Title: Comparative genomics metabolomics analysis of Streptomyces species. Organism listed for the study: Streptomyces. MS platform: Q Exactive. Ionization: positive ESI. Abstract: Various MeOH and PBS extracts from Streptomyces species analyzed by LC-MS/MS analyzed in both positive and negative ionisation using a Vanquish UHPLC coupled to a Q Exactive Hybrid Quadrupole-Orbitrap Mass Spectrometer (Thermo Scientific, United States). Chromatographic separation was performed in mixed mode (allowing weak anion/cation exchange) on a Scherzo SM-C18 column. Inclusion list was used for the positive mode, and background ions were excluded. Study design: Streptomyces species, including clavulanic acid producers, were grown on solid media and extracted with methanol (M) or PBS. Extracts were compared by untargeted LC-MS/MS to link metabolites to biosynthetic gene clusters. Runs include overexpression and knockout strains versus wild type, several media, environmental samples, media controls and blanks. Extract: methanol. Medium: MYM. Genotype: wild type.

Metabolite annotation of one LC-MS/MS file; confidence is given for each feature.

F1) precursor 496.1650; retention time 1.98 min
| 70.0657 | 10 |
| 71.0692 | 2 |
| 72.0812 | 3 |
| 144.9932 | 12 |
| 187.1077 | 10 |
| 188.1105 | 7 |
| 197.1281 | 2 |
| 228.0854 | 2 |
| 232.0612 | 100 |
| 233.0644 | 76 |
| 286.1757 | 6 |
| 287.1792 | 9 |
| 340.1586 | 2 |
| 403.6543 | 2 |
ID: Unassigned.

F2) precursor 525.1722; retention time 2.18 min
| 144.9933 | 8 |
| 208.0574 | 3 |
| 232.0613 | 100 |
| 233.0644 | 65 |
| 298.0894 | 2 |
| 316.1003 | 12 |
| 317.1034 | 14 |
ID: Not annotated.

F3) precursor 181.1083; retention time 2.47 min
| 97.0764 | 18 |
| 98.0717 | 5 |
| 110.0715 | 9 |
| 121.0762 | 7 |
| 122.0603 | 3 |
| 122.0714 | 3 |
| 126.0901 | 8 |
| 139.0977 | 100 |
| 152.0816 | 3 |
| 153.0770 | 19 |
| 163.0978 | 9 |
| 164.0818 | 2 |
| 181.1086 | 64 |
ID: The ion is C8H13N4O+. Confidence 1.00.
Peaks:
- 97.0764 C5H9N2+ loss of C3H4N2O
- 98.0717 C4H8N3+ loss of C4H5NO
- 110.0715 C5H8N3+ loss of C3H5NO
- 121.0762 C7H9N2+ loss of CH4N2O
- 139.0977 C6H11N4+ loss of C2H2O
- 153.0770 C6H9N4O+ loss of C2H4
- 163.0978 C8H11N4+ loss of H2O
- 181.1086 C8H13N4O+ (precursor)

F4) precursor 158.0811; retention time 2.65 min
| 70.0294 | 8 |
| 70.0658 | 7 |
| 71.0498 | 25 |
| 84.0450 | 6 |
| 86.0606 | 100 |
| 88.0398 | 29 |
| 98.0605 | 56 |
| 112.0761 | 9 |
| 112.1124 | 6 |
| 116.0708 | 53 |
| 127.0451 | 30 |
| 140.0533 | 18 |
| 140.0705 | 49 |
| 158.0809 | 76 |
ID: The ion is C7H12NO3+. Confidence 0.99.
Peaks:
- 70.0294 C3H4NO+ loss of C4H8O2
- 70.0658 C4H8N+ loss of C3H4O3
- 71.0498 C4H7O+ loss of C3H5NO2
- 84.0450 C4H6NO+ loss of C3H6O2
- 86.0606 C4H8NO+ loss of C3H4O2
- 88.0398 C3H6NO2+ loss of C4H6O
- 98.0605 C5H8NO+ loss of C2H4O2
- 112.0761 C6H10NO+ loss of CH2O2
- 116.0708 C5H10NO2+ loss of C2H2O
- 140.0705 C7H10NO2+ loss of H2O
- 158.0809 C7H12NO3+ (precursor)

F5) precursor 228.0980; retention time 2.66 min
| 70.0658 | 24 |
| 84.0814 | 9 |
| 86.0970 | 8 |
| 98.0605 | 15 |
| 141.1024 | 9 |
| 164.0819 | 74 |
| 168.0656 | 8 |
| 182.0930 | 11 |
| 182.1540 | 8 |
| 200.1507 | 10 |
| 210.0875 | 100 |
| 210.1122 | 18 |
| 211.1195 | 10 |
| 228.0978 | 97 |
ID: Ion C9H14N3O4+, likely [M+H]+ of C9H13N3O4; structure open. Confidence 0.77.
Peaks:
- 70.0658 C4H8N+
- 84.0814 C5H10N+
- 86.0970 C5H12N+
- 98.0605 C5H8NO+
- 141.1024 C7H13N2O+ loss of C2HNO3
- 164.0819 C8H10N3O+ loss of CH2O2 + H2O
- 168.0656 C8H10NO3+ loss of CH4N2O
- 182.0930 C8H12N3O2+ loss of CH2O2
- 210.0875 C9H12N3O3+ loss of H2O
- 228.0978 C9H14N3O4+ (precursor)

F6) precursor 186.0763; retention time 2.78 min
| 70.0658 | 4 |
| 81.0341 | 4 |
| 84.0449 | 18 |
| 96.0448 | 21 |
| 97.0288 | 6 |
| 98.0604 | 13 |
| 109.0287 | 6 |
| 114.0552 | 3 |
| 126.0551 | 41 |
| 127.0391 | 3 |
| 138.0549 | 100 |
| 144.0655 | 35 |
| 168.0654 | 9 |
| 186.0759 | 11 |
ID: The ion is C8H12NO4+. Confidence 1.00.
Peaks:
- 70.0658 C4H8N+
- 81.0341 C5H5O+
- 84.0449 C4H6NO+
- 96.0448 C5H6NO+ loss of C3H6O3
- 97.0288 C5H5O2+ loss of C3H7NO2
- 98.0604 C5H8NO+ loss of C3H4O3
- 109.0287 C6H5O2+ loss of C2H7NO2
- 126.0551 C6H8NO2+ loss of C2H4O2
- 138.0549 C7H8NO2+ loss of CH4O2
- 144.0655 C6H10NO3+ loss of C2H2O
- 168.0654 C8H10NO3+ loss of H2O
- 186.0759 C8H12NO4+ (precursor)

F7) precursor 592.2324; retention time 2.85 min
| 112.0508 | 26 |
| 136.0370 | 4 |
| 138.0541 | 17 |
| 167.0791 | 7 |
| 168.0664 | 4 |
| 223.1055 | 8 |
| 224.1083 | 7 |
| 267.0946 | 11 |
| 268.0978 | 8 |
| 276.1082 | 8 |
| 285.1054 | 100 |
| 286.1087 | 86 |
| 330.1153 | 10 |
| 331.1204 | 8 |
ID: Unassigned.

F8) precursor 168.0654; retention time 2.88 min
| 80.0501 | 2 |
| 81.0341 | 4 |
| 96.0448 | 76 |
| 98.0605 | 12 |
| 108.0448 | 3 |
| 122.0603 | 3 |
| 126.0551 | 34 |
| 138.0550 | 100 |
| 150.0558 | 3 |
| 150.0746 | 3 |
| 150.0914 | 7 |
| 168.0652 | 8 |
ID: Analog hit: N-acetylglucosamine | CC(=O)NC1C(O)OC(CO)C(O)C1O | [M+H-2H2O]+ | delta -18.0106 | -H2O. 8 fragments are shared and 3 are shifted. That gives C8H10NO3+. The link is tentative.
Peaks:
- 80.0501 C5H6N+ loss of C3H4O3
- 81.0341 C5H5O+ loss of C3H5NO2
- 96.0448 C5H6NO+ loss of C3H4O2
- 98.0605 C5H8NO+ loss of C3H2O2
- 108.0448 C6H6NO+ loss of C2H4O2
- 126.0551 C6H8NO2+ loss of C2H2O
- 138.0550 C7H8NO2+ loss of CH2O
- 150.0558 C8H8NO2+ loss of H2O
- 168.0652 C8H10NO3+ (precursor)

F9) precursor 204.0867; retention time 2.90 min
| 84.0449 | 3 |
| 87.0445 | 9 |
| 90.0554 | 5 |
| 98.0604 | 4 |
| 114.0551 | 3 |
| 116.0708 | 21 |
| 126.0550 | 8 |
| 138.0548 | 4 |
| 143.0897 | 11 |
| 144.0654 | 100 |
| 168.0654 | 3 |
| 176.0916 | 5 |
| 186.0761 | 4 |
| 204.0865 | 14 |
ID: The ion is C8H14NO5+. Confidence 1.00.
Peaks:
- 87.0445 C4H7O2+
- 90.0554 C3H8NO2+
- 116.0708 C5H10NO2+ loss of C3H4O3
- 126.0550 C6H8NO2+ loss of C2H6O3
- 144.0654 C6H10NO3+ loss of C2H4O2
- 176.0916 C7H14NO4+ loss of CO
- 204.0865 C8H14NO5+ (precursor)

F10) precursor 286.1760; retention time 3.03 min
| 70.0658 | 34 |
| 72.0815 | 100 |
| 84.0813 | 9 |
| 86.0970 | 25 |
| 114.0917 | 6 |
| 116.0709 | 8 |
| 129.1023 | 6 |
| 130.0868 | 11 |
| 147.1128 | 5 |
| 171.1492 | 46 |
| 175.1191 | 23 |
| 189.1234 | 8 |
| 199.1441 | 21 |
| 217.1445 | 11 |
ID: Ion C13H24N3O4+, likely [M+H]+ of C13H23N3O4; structure open. Confidence 0.96.
Peaks:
- 70.0658 C4H8N+
- 72.0815 C4H10N+
- 84.0813 C5H10N+
- 86.0970 C5H12N+
- 114.0917 C6H12NO+
- 116.0709 C5H10NO2+
- 129.1023 C6H13N2O+
- 130.0868 C6H12NO2+
- 147.1128 C6H15N2O2+
- 171.1492 C9H19N2O+
- 189.1234 C8H17N2O3+ loss of C5H7NO
- 199.1441 C10H19N2O2+ loss of C3H5NO2
- 217.1445 C11H21O4+ loss of C2H3N3

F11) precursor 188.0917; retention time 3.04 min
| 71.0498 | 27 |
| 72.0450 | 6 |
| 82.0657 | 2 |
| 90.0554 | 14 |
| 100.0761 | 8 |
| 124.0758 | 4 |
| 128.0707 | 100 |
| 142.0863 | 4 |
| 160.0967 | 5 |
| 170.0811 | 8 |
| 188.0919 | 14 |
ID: The ion is C8H14NO4+. Confidence 1.00.
Peaks:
- 71.0498 C4H7O+
- 72.0450 C3H6NO+
- 90.0554 C3H8NO2+ loss of C5H6O2
- 100.0761 C5H10NO+ loss of C3H4O3
- 128.0707 C6H10NO2+ loss of C2H4O2
- 160.0967 C7H14NO3+ loss of CO
- 170.0811 C8H12NO3+ loss of H2O
- 188.0919 C8H14NO4+ (precursor)

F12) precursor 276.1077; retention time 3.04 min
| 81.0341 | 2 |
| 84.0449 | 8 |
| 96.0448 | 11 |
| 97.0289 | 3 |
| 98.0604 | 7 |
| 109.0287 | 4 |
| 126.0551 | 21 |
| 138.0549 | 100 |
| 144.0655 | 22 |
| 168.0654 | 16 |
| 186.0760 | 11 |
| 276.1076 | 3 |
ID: The ion is C11H18NO7+. Confidence 1.00.
Peaks:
- 84.0449 C4H6NO+
- 96.0448 C5H6NO+
- 98.0604 C5H8NO+
- 109.0287 C6H5O2+
- 126.0551 C6H8NO2+
- 138.0549 C7H8NO2+
- 144.0655 C6H10NO3+
- 168.0654 C8H10NO3+
- 186.0760 C8H12NO4+ loss of C3H6O3
- 276.1076 C11H18NO7+ (precursor)

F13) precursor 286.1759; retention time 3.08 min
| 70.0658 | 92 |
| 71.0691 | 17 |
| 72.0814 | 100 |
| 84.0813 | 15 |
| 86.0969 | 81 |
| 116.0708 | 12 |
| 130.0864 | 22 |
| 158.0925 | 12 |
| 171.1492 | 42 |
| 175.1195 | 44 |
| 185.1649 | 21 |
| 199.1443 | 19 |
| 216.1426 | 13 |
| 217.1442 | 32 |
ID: Ion C13H24N3O4+, likely [M+H]+ of C13H23N3O4; structure open. Confidence 0.96.
Peaks:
- 70.0658 C4H8N+
- 72.0814 C4H10N+
- 84.0813 C5H10N+
- 86.0969 C5H12N+
- 116.0708 C5H10NO2+
- 130.0864 C6H12NO2+
- 158.0925 C6H12N3O2+
- 171.1492 C9H19N2O+
- 185.1649 C10H21N2O+
- 199.1443 C10H19N2O2+ loss of C3H5NO2
- 217.1442 C11H21O4+ loss of C2H3N3

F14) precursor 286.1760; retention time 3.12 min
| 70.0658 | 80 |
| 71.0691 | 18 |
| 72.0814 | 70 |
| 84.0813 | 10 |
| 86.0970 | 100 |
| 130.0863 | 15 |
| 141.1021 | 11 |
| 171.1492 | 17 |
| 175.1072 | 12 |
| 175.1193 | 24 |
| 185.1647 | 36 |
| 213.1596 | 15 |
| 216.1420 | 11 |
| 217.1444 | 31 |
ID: Ion C13H24N3O4+, likely [M+H]+ of C13H23N3O4; structure open. Confidence 0.94.
Peaks:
- 70.0658 C4H8N+
- 72.0814 C4H10N+
- 84.0813 C5H10N+
- 86.0970 C5H12N+
- 130.0863 C6H12NO2+
- 141.1021 C7H13N2O+
- 171.1492 C9H19N2O+
- 175.1072 C7H15N2O3+
- 185.1647 C10H21N2O+
- 213.1596 C11H21N2O2+ loss of C2H3NO2
- 217.1444 C11H21O4+ loss of C2H3N3

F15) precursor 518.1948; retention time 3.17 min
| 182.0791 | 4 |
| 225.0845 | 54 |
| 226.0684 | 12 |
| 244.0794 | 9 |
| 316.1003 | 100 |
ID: Unassigned.

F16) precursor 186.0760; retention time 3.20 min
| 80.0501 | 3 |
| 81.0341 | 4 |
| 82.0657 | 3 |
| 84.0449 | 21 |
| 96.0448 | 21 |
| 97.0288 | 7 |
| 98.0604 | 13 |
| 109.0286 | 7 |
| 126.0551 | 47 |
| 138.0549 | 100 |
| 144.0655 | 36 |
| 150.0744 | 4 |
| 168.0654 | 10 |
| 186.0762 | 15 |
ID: The ion is C8H12NO4+. Confidence 1.00.
Peaks:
- 81.0341 C5H5O+
- 84.0449 C4H6NO+
- 96.0448 C5H6NO+ loss of C3H6O3
- 97.0288 C5H5O2+ loss of C3H7NO2
- 98.0604 C5H8NO+ loss of C3H4O3
- 109.0286 C6H5O2+ loss of C2H7NO2
- 126.0551 C6H8NO2+ loss of C2H4O2
- 138.0549 C7H8NO2+ loss of CH4O2
- 144.0655 C6H10NO3+ loss of C2H2O
- 168.0654 C8H10NO3+ loss of H2O
- 186.0762 C8H12NO4+ (precursor)

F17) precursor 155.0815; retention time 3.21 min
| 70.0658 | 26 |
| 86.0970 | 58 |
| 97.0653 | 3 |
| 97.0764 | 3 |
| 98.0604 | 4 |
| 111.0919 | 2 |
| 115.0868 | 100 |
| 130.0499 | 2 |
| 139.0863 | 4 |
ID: The ion is C7H11N2O2+. Confidence 0.99.
Peaks:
- 70.0658 C4H8N+ loss of C3H3NO2

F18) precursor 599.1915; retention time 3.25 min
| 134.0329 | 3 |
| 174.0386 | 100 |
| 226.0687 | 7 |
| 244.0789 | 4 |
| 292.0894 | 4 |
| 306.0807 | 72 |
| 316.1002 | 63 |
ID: Unassigned.

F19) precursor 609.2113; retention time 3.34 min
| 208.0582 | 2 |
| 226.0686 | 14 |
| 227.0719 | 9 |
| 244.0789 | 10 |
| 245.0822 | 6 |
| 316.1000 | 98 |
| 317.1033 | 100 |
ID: The ion is C22H38N2NaO16+. Confidence 0.98.
Peaks:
- 226.0686 C8H13NNaO5+
- 244.0789 C8H15NNaO6+
- 316.1000 C11H19NNaO8+
- 317.1033 C17H17O6+

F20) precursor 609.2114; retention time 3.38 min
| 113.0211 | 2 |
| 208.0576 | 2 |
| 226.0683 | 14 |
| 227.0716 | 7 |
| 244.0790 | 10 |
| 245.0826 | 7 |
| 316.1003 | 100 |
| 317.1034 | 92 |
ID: The ion is C22H38N2NaO16+. Class: Organooxygen compounds. Confidence 0.98.
Peaks:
- 226.0683 C8H13NNaO5+
- 244.0790 C8H15NNaO6+
- 316.1003 C11H19NNaO8+
- 317.1034 C17H17O6+

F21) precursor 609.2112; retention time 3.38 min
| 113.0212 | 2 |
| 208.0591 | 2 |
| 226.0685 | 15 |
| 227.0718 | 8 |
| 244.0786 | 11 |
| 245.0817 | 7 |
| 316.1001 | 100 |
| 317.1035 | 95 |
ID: The ion is C22H38N2NaO16+. Confidence 0.98.
Peaks:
- 226.0685 C8H13NNaO5+
- 244.0786 C8H15NNaO6+
- 245.0817 C14H13O4+
- 316.1001 C11H19NNaO8+

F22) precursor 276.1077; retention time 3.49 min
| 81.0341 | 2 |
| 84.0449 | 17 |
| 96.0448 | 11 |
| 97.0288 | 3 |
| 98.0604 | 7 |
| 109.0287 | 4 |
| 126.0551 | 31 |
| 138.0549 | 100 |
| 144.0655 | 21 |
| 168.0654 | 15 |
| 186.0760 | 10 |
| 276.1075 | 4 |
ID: The ion is C11H18NO7+. Class: Organooxygen compounds. Confidence 1.00.
Peaks:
- 84.0449 C4H6NO+
- 96.0448 C5H6NO+
- 98.0604 C5H8NO+
- 109.0287 C6H5O2+
- 126.0551 C6H8NO2+
- 138.0549 C7H8NO2+
- 144.0655 C6H10NO3+
- 168.0654 C8H10NO3+
- 186.0760 C8H12NO4+ loss of C3H6O3
- 276.1075 C11H18NO7+ (precursor)

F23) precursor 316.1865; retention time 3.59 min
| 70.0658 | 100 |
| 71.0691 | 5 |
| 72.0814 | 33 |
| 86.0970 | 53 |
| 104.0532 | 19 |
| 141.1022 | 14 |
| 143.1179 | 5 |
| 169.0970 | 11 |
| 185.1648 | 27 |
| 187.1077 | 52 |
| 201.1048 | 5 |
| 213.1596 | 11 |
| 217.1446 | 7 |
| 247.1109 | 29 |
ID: Ion C14H26N3O5+, likely [M+H]+ of C14H25N3O5; structure open. Confidence 0.99.
Peaks:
- 70.0658 C4H8N+
- 72.0814 C4H10N+
- 86.0970 C5H12N+
- 141.1022 C7H13N2O+
- 143.1179 C7H15N2O+
- 169.0970 C8H13N2O2+
- 185.1648 C10H21N2O+
- 187.1077 C8H15N2O3+
- 213.1596 C11H21N2O2+
- 217.1446 C11H21O4+ loss of C3H5N3O

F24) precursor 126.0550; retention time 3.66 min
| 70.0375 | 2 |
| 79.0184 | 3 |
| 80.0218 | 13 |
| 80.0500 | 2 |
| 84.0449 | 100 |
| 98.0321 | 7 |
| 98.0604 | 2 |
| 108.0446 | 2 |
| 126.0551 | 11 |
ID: The ion is C6H8NO2+. Confidence 1.00.
Peaks:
- 84.0449 C4H6NO+ loss of C2H2O
- 126.0551 C6H8NO2+ (precursor)

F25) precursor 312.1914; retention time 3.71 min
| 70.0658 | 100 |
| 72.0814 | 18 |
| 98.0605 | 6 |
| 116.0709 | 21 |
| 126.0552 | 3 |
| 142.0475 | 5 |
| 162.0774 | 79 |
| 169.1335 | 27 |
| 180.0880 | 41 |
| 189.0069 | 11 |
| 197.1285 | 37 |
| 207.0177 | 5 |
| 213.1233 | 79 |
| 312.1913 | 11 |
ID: Val-pro-pro, CC(C)C(N)C(=O)N1CCCC1C(=O)N1CCCC1C(=O)O or a close isomer (C15H25N3O4, [M+H]+). Class: Polypeptides. Confidence 0.94.
Peaks:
- 70.0658 C4H8N+
- 72.0814 C4H10N+
- 98.0605 C5H8NO+
- 116.0709 C5H10NO2+
- 169.1335 C9H17N2O+
- 197.1285 C10H17N2O2+
- 213.1233 C10H17N2O3+ loss of C5H9NO
- 312.1913 C15H26N3O4+ (precursor)
Chance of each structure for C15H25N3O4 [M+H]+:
- Val-pro-pro, CC(C)C(N)C(=O)N1CCCC1C(=O)N1CCCC1C(=O)O 0.94
- other 0.06

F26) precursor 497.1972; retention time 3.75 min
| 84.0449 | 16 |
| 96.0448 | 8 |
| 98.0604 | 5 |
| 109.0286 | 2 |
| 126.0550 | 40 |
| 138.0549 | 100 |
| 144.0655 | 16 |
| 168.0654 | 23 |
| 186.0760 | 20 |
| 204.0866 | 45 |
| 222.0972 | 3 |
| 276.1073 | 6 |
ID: (NAG)(NAM)-None, C19H32N2O13, [M+H]+, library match (level 2). SMILES OCC1OC(O)C(NC(C)=O)C(OC(C)C(=O)O)C1OC1OC(CO)C(O)C(O)C1NC(C)=O.
Peaks:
- 84.0449 C4H6NO+
- 98.0604 C5H8NO+
- 126.0550 C6H8NO2+
- 138.0549 C7H8NO2+
- 144.0655 C6H10NO3+
- 168.0654 C8H10NO3+
- 186.0760 C8H12NO4+
- 204.0866 C8H14NO5+ HexNAc oxonium
- 276.1073 C11H18NO7+

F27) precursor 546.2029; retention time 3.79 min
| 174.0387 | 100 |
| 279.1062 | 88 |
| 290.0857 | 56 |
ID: No annotation.

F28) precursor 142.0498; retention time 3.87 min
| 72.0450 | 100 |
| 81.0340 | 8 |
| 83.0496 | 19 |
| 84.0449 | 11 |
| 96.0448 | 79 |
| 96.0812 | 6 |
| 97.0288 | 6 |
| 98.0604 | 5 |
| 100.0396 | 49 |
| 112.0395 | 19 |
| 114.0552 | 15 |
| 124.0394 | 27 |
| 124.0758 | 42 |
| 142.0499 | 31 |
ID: The ion is C6H8NO3+. Confidence 0.98.
Peaks:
- 72.0450 C3H6NO+ loss of C3H2O2
- 81.0340 C5H5O+ loss of CH3NO2
- 83.0496 C5H7O+ loss of CHNO2
- 84.0449 C4H6NO+ loss of C2H2O2
- 96.0448 C5H6NO+ loss of CH2O2
- 97.0288 C5H5O2+ loss of CH3NO
- 98.0604 C5H8NO+ loss of CO2
- 100.0396 C4H6NO2+ loss of C2H2O
- 112.0395 C5H6NO2+ loss of CH2O
- 114.0552 C5H8NO2+ loss of CO
- 124.0394 C6H6NO2+ loss of H2O
- 142.0499 C6H8NO3+ (precursor)

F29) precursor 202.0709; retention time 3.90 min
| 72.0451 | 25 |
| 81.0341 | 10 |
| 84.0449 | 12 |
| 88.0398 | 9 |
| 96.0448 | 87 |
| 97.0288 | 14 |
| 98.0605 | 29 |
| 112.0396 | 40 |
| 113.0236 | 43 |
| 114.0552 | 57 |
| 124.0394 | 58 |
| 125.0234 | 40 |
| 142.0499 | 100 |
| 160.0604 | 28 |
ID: The ion is C8H12NO5+. Confidence 1.00.
Peaks:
- 72.0451 C3H6NO+
- 81.0341 C5H5O+
- 84.0449 C4H6NO+
- 88.0398 C3H6NO2+
- 96.0448 C5H6NO+
- 97.0288 C5H5O2+
- 98.0605 C5H8NO+
- 112.0396 C5H6NO2+ loss of C3H6O3
- 113.0236 C5H5O3+ loss of C3H7NO2
- 114.0552 C5H8NO2+ loss of C3H4O3
- 124.0394 C6H6NO2+ loss of C2H6O3
- 125.0234 C6H5O3+ loss of C2H7NO2
- 142.0499 C6H8NO3+ loss of C2H4O2
- 160.0604 C6H10NO4+ loss of C2H2O

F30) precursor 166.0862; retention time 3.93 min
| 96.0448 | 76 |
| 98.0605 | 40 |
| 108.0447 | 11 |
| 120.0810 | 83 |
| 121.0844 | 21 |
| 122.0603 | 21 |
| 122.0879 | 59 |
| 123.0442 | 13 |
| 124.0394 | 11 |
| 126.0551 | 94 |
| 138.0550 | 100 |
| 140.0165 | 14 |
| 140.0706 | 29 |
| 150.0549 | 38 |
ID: The ion is C9H12NO2+. Confidence 0.99.
Peaks:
- 96.0448 C5H6NO+ loss of C4H6O
- 98.0605 C5H8NO+ loss of C4H4O
- 108.0447 C6H6NO+ loss of C3H6O
- 120.0810 C8H10N+ loss of CH2O2
- 122.0603 C7H8NO+ loss of C2H4O
- 123.0442 C7H7O2+ loss of C2H5N
- 124.0394 C6H6NO2+ loss of C3H6
- 126.0551 C6H8NO2+ loss of C3H4
- 138.0550 C7H8NO2+ loss of C2H4
- 140.0706 C7H10NO2+ loss of C2H2
- 150.0549 C8H8NO2+ loss of CH4
